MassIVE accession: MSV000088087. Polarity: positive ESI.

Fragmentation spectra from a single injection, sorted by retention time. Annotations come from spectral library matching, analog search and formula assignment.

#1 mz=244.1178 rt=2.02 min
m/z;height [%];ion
81.070;7;C6H9+
86.096;100;C5H12N+
109.065;10;C7H9O+
132.102;6;C6H14NO2+
135.044;7;C8H7O2+
152.071;21;C8H10NO2+ (C3H8O3 lost)
180.066;21;C9H10NO3+ (C2H8O2 lost)
198.076;34;C9H12NO4+ (C2H6O lost)
215.082;6;
226.107;7;C11H16NO4+ (H2O lost)
Assignment: C11H18NO5+; most likely C11H17NO5 as [M+H]+. No structure assigned. (p = 0.74)

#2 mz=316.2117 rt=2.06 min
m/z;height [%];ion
62.060;5;C2H8NO+
81.070;7;C6H9+
102.091;100;C5H12NO+
103.095;6;
115.039;4;C5H7O3+
123.117;20;C9H15+
128.107;4;C7H14NO+
159.113;5;
316.212;36;precursor
Assignment: C16H30NO5+; most likely C16H29NO5 as [M+H]+. No structure assigned. (p = 0.91).
Possible structures for C16H29NO5 [M+H]+ (probability): COC(=O)CCC(=O)OCCN1C(C)(C)CC(O)CC1(C)C 0.11 | CC1(C)CC(OC(=O)CCCC(=O)O)CC(C)(C)N1CCO (in silico) 0.03 | COC(=O)CCC(=O)OC1CC(C)(C)N(CCO)C(C)(C)C1 (in silico) 0.03 | none of these 0.83

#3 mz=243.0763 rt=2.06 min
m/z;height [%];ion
86.096;16;
109.065;3;
152.071;7;
180.066;9;
197.071;5;C12H9N2O+ (CH2O2 lost)
198.076;11;
215.082;91;C12H11N2O2+ (CO lost)
216.085;10;
226.107;4;
243.076;100;precursor
Assignment: C13H11N2O3+; most likely C13H10N2O3 as [M+H]+. No structure assigned. (p = 0.94)

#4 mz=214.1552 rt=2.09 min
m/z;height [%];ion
60.056;5;
69.070;19;C5H9+
86.060;11;C4H8NO+
87.044;22;C4H7O2+
104.071;10;C4H10NO2+
128.082;8;C5H10N3O+ (C5H10O lost)
129.066;3;
146.093;100;C5H12N3O2+ (C5H8 lost)
147.096;6;
214.155;68;precursor
Assignment: C10H20N3O2+; most likely C10H19N3O2 as [M+H]+. No structure assigned. (p = 0.99).
Possible structures for C10H19N3O2 [M+H]+ (probability): CC(C)=CCNC(N)=NCCCC(=O)O 0.21 | N-(3-carboxypropyl)-N-(3-methyl-2-butenyl) guanidine, CC(C)=CCN(CCCC(=O)O)C(=N)N 0.10 | CC(C)=CCOC(=O)CCCN=C(N)N (in silico) 0.06 | none of these 0.63

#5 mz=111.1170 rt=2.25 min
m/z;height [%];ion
55.055;22;C4H7+ (C4H8 lost)
69.070;100;C5H9+ (C3H6 lost)
70.065;8;
70.074;6;
70.942;5;
87.004;9;
88.004;6;
89.002;5;
96.081;5;
97.010;6;
Assignment: The ion is C8H15+. (p = 0.99)

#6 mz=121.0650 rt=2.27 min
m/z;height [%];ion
53.039;2;C4H5+ (C4H4O lost)
56.965;4;
70.013;5;
79.018;24;C5H3O+ (C3H6 lost)
88.023;12;
91.054;12;C7H7+ (CH2O lost)
93.070;6;C7H9+ (CO lost)
95.049;9;C6H7O+ (C2H2 lost)
103.054;4;C8H7+ (H2O lost)
121.065;100;precursor
Assignment: The ion is C8H9O+. (p = 0.97)

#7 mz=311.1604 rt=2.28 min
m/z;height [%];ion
55.055;6;C4H7+
83.049;2;C5H7O+
91.889;2;
96.044;2;C5H6NO+
101.060;3;C5H9O2+
112.039;2;C5H6NO2+
193.098;10;C10H13N2O2+
211.108;9;C10H15N2O3+
293.150;12;C15H21N2O4+ (H2O lost)
311.160;100;precursor
Assignment: Best ion formula, uncertain: C15H23N2O5+. (p = 0.68).
Possible structures for C15H22N2O5 [M+H]+ (probability): 5-[[3-(4-carboxybutoxy)-2-pyridinyl]amino]pentanoic acid, O=C(O)CCCCNc1ncccc1OCCCCC(=O)O 0.31 | O=C(O)CCCCN(CCCCC(=O)O)c1ncccc1O (in silico) 0.03 | none of these 0.66

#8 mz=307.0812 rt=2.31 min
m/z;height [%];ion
101.023;28;C4H5O3+
116.071;13;
207.113;20;
209.129;14;
219.065;17;C12H11O4+ (C3H4O3 lost)
229.050;26;C13H9O4+ (C2H6O3 lost)
233.045;16;C12H9O5+ (C3H6O2 lost)
247.060;100;C13H11O5+ (C2H4O2 lost)
248.064;15;
307.081;11;precursor
Assignment: The ion is C15H15O7+. (p = 0.91)

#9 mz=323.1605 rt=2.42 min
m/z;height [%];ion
98.060;10;C5H8NO+
116.071;9;C5H10NO2+
120.081;33;C8H10N+
124.076;100;C7H10NO+
125.079;10;
134.081;37;C5H12NO3+
162.091;18;C10H12NO+
164.071;17;C9H10NO2+
181.097;29;C9H13N2O2+
305.150;7;C16H21N2O4+ (H2O lost)
Assignment: The ion is C16H23N2O5+. (p = 0.97)

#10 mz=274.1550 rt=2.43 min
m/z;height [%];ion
100.076;9;C5H10NO+
101.060;9;C5H9O2+
112.076;17;C6H10NO+
114.066;10;C4H8N3O+
130.065;26;C9H8N+
140.071;14;C7H10NO2+
159.092;28;C10H11N2+
184.076;14;C12H10NO+ (C3H10N2O lost)
202.087;35;C12H12NO2+ (C3H8N2 lost)
274.155;100;precursor
Assignment: Formula only (level 4): C15H19N3O2, [M+H]+.

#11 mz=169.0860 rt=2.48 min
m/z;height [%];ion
81.070;44;C6H9+ (C3H4O3 lost)
83.086;28;C6H11+ (C3H2O3 lost)
100.112;43;
109.065;100;C7H9O+ (C2H4O2 lost)
111.044;37;C6H7O2+ (C3H6O lost)
111.081;40;C7H11O+ (C2H2O2 lost)
123.081;44;C8H11O+ (CH2O2 lost)
125.096;28;C8H13O+ (CO2 lost)
125.108;39;
169.086;26;precursor
Assignment: C9H13O3+; most likely C9H12O3 as [M+H]+. No structure assigned. (p = 0.91).
Possible structures for C9H12O3 [M+H]+ (probability): 3-methyl-2-(3-oxobutyl)-2H-furan-5-one, CC(=O)CCC1OC(=O)C=C1C 0.08 | CC(=O)CCC1=C(C)COC1=O (in silico) 0.04 | none of these 0.88

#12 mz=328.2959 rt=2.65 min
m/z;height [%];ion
57.070;3;C4H9+
72.081;15;C4H10N+
85.065;5;C5H9O+
114.092;3;C6H12NO+
126.128;7;C8H16N+
156.138;52;C9H18NO+
157.142;5;
227.212;14;C13H27N2O+
228.215;3;
328.296;100;precursor
Assignment: The ion is C18H38N3O2+. (p = 0.99)

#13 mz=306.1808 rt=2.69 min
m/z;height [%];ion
102.092;9;C5H12NO+
138.092;12;C8H12NO+
149.071;12;C8H9N2O+
164.071;22;C9H10NO2+
167.082;27;C8H11N2O2+
182.082;8;C9H12NO3+
247.061;8;
289.071;10;
289.155;31;C16H21N2O3+ (NH3 lost)
306.181;100;precursor
Assignment: Best ion formula, uncertain: C16H24N3O3+. (p = 0.59)

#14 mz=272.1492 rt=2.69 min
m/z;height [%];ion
110.060;28;C6H8NO+
124.076;40;C7H10NO+
138.055;16;C7H8NO2+
152.071;57;C8H10NO2+
170.081;15;C8H12NO3+
180.066;82;
208.097;23;C11H14NO3+ (C2H8O2 lost)
209.081;17;C11H13O4+ (C2H9NO lost)
226.107;100;C11H16NO4+ (C2H6O lost)
227.111;14;
Assignment: C13H22NO5+; most likely C13H21NO5 as [M+H]+. No structure assigned. (p = 0.93)

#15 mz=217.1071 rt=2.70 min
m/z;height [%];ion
83.049;20;C5H7O+
101.060;18;C5H9O2+
111.044;61;C6H7O2+
129.055;21;C6H9O3+ (C4H8O2 lost)
155.070;92;C8H11O3+ (C2H6O2 lost)
155.107;18;C9H15O2+ (CH2O3 lost)
173.081;100;C8H13O4+ (C2H4O lost)
174.084;15;
183.102;17;
217.107;74;precursor
Assignment: The ion is C10H17O5+. (p = 0.99)

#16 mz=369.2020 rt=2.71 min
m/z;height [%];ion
55.055;9;C4H7+
83.086;19;C6H11+
126.092;100;C7H12NO+
164.071;43;C9H10NO2+
166.086;20;C9H12NO2+
182.082;54;C9H12NO3+
208.097;66;C11H14NO3+
209.100;11;
226.107;40;C11H16NO4+
325.176;9;C16H25N2O5+ (C2H4O lost)
Assignment: Formula only (level 4): C18H28N2O6, [M+H]+.

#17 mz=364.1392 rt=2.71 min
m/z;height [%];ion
223.075;6;C15H11O2+
237.091;8;C16H13O2+
265.086;39;C17H13O3+ (CH9NO4 lost)
266.089;7;
283.096;4;
293.081;4;C18H13O4+ (H9NO3 lost)
311.091;100;C18H15O5+ (2 H2O + NH3 lost)
312.095;21;
329.102;7;C18H17O6+ (H2O + NH3 lost)
347.113;3;
Assignment: C18H22NO7+; most likely C18H18O7 as [M+NH4]+. No structure assigned. (p = 0.91)

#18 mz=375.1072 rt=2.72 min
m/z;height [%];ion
111.044;8;C6H7O2+
123.044;7;C7H7O2+
137.024;35;C7H5O3+
163.039;8;C9H7O3+
165.055;11;C9H9O3+
191.070;9;C11H11O3+
193.050;7;C10H9O4+
207.065;100;C11H11O4+
208.069;13;
287.055;16;C15H11O6+ (C4H8O2 lost)
Assignment: C19H19O8+; most likely C19H18O8 as [M+H]+. No structure assigned. (p = 0.87)

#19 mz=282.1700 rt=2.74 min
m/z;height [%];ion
69.070;8;C5H9+
70.065;9;C4H8N+
95.086;9;C7H11+
164.071;100;C9H10NO2+
236.164;8;C14H22NO2+ (CH2O2 lost)
238.107;22;C12H16NO4+ (C3H8 lost)
249.076;12;
264.159;76;C15H22NO3+ (H2O lost)
265.163;15;
282.170;43;precursor
Assignment: The ion is C15H24NO4+. (p = 0.99)

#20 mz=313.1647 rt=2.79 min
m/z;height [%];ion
89.060;11;C4H9O2+
123.044;84;C7H7O2+
149.060;100;C9H9O2+
163.075;32;C10H11O2+
175.075;13;
215.107;10;C14H15O2+ (C2H10O4 lost)
241.122;22;C16H17O2+ (H8O4 lost)
245.076;14;
259.133;16;C16H19O3+ (3 H2O lost)
277.143;20;C16H21O4+ (2 H2O lost)
Assignment: C16H25O6+; most likely C16H24O6 as [M+H]+. No structure assigned. Likely class: Fatty Acyls. (p = 0.96).
Possible structures for C16H24O6 [M+H]+ (probability): O=C(O)CCCCC(O)CC(O)CCc1ccc(O)c(O)c1 (in silico) 0.15 | none of these 0.85

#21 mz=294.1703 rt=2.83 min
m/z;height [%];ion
84.081;45;C5H10N+
101.060;13;C5H9O2+
102.091;100;C5H12NO+
149.060;20;C9H9O2+
152.107;33;C9H14NO+
180.102;11;C10H14NO2+
193.087;13;C11H13O3+
195.093;11;
273.042;13;
294.171;73;precursor
Assignment: The ion is C16H24NO4+. (p = 0.99)

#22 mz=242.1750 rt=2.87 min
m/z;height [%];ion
86.096;100;C5H12N+
113.023;44;C5H5O3+
121.101;22;C9H13+
123.081;21;C8H11O+
132.102;33;C6H14NO2+
135.117;15;C10H15+
167.107;19;C10H15O2+ (C3H9NO lost)
179.107;17;C11H15O2+ (C2H9NO lost)
180.102;17;C10H14NO2+ (C3H10O lost)
207.138;16;C13H19O2+ (H2O + NH3 lost)
Assignment: C13H24NO3+; most likely C13H23NO3 as [M+H]+. No structure assigned. (p = 0.93).
Possible structures for C13H23NO3 [M+H]+ (probability): C=CCCCCC(=O)NC(CC(C)C)C(=O)O (in silico) 0.11 | none of these 0.89

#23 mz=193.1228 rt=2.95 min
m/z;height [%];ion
89.060;49;
128.020;41;
130.017;35;
135.044;92;C8H7O2+ (C4H10 lost)
135.117;86;C10H15+ (C2H2O2 lost)
147.117;90;C11H15+ (CH2O2 lost)
149.060;40;C9H9O2+ (C3H8 lost)
170.973;92;
175.112;100;C12H15O+ (H2O lost)
193.122;72;precursor
Assignment: The ion is C12H17O2+. Possibly formed in the source. (p = 0.92)

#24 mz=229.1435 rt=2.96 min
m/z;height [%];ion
81.070;23;C6H9+
105.070;23;C8H9+
109.065;28;C7H9O+
121.101;14;C9H13+
123.117;23;C9H15+
147.117;100;C11H15+ (CH6O4 lost)
165.127;66;C11H17O+ (CH2O2 + H2O lost)
175.112;36;C12H15O+ (3 H2O lost)
193.123;50;C12H17O2+ (2 H2O lost)
229.143;28;precursor
Assignment: Level 3: C12H20O4 | [M+H]+ | FA 12:2;O2 or isomer. The places of the oxygens and of any double bond are not determined.

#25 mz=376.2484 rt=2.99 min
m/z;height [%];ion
116.071;1;C5H10NO2+
120.081;4;C8H10N+
140.071;2;C7H10NO2+
207.113;3;
208.121;5;
332.197;3;
332.222;21;C20H30NO3+ (C2H4O lost)
333.225;2;
358.237;4;C22H32NO3+ (H2O lost)
376.248;100;precursor
Assignment: Best ion formula, uncertain: C22H34NO4+. (p = 0.76)

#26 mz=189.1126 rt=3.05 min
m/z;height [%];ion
55.055;28;C4H7+
69.034;12;C4H5O+
83.086;36;C6H11+
97.101;96;C7H13+ (C2H4O4 lost)
107.086;23;C8H11+ (CH6O4 lost)
111.080;12;C7H11O+ (C2H6O3 lost)
125.096;100;C8H13O+ (CH2O2 + H2O lost)
126.100;13;
162.055;47;
189.113;22;precursor
Assignment: C9H17O4+; most likely C9H16O4 as [M+H]+. No structure assigned. (p = 0.95).
Possible structures for C9H16O4 [M+H]+ (probability): Azelaic acid, O=C(O)CCCCCCCC(=O)O 0.50 | 3-ethylheptanedioic acid, CCC(CCCC(=O)O)CC(=O)O 0.03 | 3,4-dimethylheptanedioic acid, CC(CCC(=O)O)C(C)CC(=O)O 0.03 | none of these 0.44

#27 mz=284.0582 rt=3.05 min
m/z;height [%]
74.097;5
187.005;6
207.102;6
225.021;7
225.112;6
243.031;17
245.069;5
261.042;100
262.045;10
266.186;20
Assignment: Unassigned.

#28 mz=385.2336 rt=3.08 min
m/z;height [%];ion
126.091;13;C7H12NO+
138.092;34;C8H12NO+
140.107;11;C8H14NO+
164.071;12;C9H10NO2+
182.082;16;C9H12NO3+
184.133;100;C10H18NO2+
185.137;13;
205.050;20;C11H9O4+
332.185;20;C19H26NO4+ (2 H2O + NH3 lost)
367.223;25;C19H31N2O5+ (H2O lost)
Assignment: Best formula C19H32N2O6 as [M+H]+; not identified further.

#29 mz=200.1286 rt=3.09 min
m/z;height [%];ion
83.086;22;C6H11+
95.086;15;C7H11+
126.092;100;C7H12NO+ (C3H6O2 lost)
128.144;12;C8H18N+ (C2O3 lost)
128.951;42;
131.974;27;
135.946;15;
158.961;15;
159.969;14;
200.129;41;precursor
Assignment: The ion is C10H18NO3+. (p = 0.97)

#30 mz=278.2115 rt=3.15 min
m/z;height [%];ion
55.055;8;C4H7+
81.070;2;C6H9+
83.049;2;C5H7O+
101.060;11;C5H9O2+
120.081;2;C8H10N+
124.076;4;C7H10NO+
149.023;4;
178.159;42;C12H20N+
179.162;6;
278.211;100;precursor
Assignment: The ion is C17H28NO2+. (p = 1.00)

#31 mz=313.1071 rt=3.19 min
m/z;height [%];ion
107.049;18;C7H7O+
205.050;7;C11H9O4+
221.096;19;C16H13O+ (C2H4O4 lost)
249.091;36;C17H13O2+ (CH2O2 + H2O lost)
255.065;16;C15H11O4+ (C3H6O lost)
267.102;54;C17H15O3+ (CH2O2 lost)
268.105;7;
277.086;15;C18H13O3+ (2 H2O lost)
295.097;100;C18H15O4+ (H2O lost)
296.100;30;
Assignment: C18H17O5+; most likely C18H16O5 as [M+H]+. No structure assigned. (p = 0.81)

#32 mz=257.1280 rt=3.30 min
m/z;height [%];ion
84.081;17;C5H10N+
112.076;100;C6H10NO+
113.079;10;
123.081;9;C8H11O+
135.117;10;
140.071;80;C7H10NO2+
141.074;5;
177.128;5;
210.059;10;
257.129;5;precursor
Assignment: The ion is C15H17N2O2+. (p = 1.00)

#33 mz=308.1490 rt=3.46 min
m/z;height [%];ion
101.060;100;C5H9O2+
140.107;60;C8H14NO+
165.055;40;C9H9O3+
245.117;27;C15H17O3+ (CH5NO2 lost)
263.081;87;
263.127;35;C15H19O4+ (CH3NO lost)
281.092;40;
290.139;41;C16H20NO4+ (H2O lost)
290.211;46;
308.149;58;precursor
Assignment: The ion is C16H22NO5+. (p = 0.98)

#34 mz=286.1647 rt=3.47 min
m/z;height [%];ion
148.076;31;C9H10NO+
152.071;21;C8H10NO2+
164.071;66;
166.086;45;C9H12NO2+
176.071;24;
180.102;46;C10H14NO2+
194.082;38;
222.112;54;C12H16NO3+ (C2H8O2 lost)
240.123;42;C12H18NO4+ (C2H6O lost)
268.154;100;C14H22NO4+ (H2O lost)
Assignment: The ion is C14H24NO5+. (p = 0.95)

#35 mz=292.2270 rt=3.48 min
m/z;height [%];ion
101.060;1;C5H9O2+
166.086;1;C9H12NO2+
168.102;1;C9H14NO2+
192.175;1;
246.222;1;C17H28N+ (CH2O2 lost)
274.216;15;C18H28NO+ (H2O lost)
275.220;3;
292.227;100;precursor
Assignment: C18H30NO2+; most likely C18H29NO2 as [M+H]+. No structure assigned. (p = 0.95)

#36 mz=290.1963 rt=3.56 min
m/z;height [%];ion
81.070;31;C6H9+
95.086;33;C7H11+
125.060;16;C7H9O2+
173.133;63;C13H17+
191.143;65;C13H19O+ (CH9NO4 lost)
195.139;16;C12H19O2+ (C2H9NO3 lost)
209.154;100;C13H21O2+ (CH7NO3 lost)
219.138;21;C14H19O2+ (H9NO3 lost)
237.149;29;C14H21O3+ (2 H2O + NH3 lost)
255.159;19;C14H23O4+ (H2O + NH3 lost)
Assignment: C14H28NO5+; most likely C14H24O5 as [M+NH4]+. No structure assigned. (p = 0.95)

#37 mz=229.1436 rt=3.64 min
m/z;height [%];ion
81.070;30;C6H9+
105.070;23;C8H9+
121.101;31;C9H13+
123.117;22;C9H15+
137.096;25;
147.117;100;C11H15+ (CH6O4 lost)
165.128;45;C11H17O+ (CH2O2 + H2O lost)
177.128;22;
195.138;52;
229.144;83;precursor
Assignment: [M+H]+ of C12H20O4. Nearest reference: FA 12:2;O2; the fit is partial. Only the carbons, unsaturation and extra oxygens of the chain are known.

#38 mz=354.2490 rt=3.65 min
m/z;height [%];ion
55.055;6;C4H7+
57.034;7;C3H5O+
59.050;100;C3H7O+
83.086;9;C6H11+
87.044;38;C4H7O2+
117.091;34;C6H13O2+
126.092;23;
165.055;6;C9H9O3+
175.133;12;C9H19O3+
309.227;6;C15H33O6+ (CH3NO lost)
Assignment: The ion is C16H36NO7+. (p = 0.99)
